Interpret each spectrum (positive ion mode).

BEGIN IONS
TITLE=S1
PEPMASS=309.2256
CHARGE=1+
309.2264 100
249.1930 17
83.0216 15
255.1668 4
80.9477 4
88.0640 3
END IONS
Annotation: Unassigned. RT = 316 s

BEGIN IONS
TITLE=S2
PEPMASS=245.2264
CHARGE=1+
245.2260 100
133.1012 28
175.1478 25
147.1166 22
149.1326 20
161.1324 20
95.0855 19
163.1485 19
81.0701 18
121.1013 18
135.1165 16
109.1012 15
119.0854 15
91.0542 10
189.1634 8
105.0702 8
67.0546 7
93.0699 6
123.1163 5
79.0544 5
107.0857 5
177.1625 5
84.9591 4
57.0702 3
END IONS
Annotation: Ion formula C18H29+; adduct and structure open. RT = 423 s.
Assigned peaks: 245.2260 C18H29+ precursor | 189.1634 C14H21+ (C4H8 lost) | 175.1478 C13H19+ (C5H10 lost) | 163.1485 C12H19+ (C6H10 lost) | 161.1324 C12H17+ (C6H12 lost) | 149.1326 C11H17+ (C7H12 lost) | 147.1166 C11H15+ (C7H14 lost) | 135.1165 C10H15+ | 133.1012 C10H13+ | 123.1163 C9H15+ | 121.1013 C9H13+ | 119.0854 C9H11+ | 109.1012 C8H13+ | 107.0857 C8H11+ | 105.0702 C8H9+ | 95.0855 C7H11+ | 93.0699 C7H9+ | 91.0542 C7H7+ | 81.0701 C6H9+ | 79.0544 C6H7+ | 67.0546 C5H7+ | 57.0702 C4H9+

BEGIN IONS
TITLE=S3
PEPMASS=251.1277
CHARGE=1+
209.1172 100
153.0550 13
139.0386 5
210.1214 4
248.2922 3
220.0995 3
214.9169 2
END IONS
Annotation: Ion formula C14H19O4+; adduct and structure open. RT = 313 s.
Assigned peaks: 209.1172 C12H17O3+ (C2H2O lost) | 153.0550 C8H9O3+ (C6H10O lost) | 139.0386 C7H7O3+
Structure candidates, most likely first: CCCCCc1oc(CCC(=O)O)c(C(=O)O)c1C as [M+H-H2O]+ (12%) | (7-methoxy-2,2-dimethyl-3,4-dihydrochromen-6-yl) acetate, COc1cc2c(cc1OC(C)=O)CCC(C)(C)O2 as [M+H]+ (10%) | something else (78%)

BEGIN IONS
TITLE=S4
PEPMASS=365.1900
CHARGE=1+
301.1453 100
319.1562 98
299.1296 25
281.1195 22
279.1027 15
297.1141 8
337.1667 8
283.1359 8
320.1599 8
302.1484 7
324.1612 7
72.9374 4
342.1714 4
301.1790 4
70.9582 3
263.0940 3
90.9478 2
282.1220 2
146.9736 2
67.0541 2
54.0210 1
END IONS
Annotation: Not annotated. RT = 452 s

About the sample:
Organism or sample type: Homo sapiens
Acquired on: Q Exactive
This injection: time: Visit1; extract: methanol-water (4:1); method: C18 positive mode Q Exactive; material: blood plasma; sampling clock time: 23:15; clinical group: sleep deprivation
Study: ONR Primary - Human-Plasma
Repository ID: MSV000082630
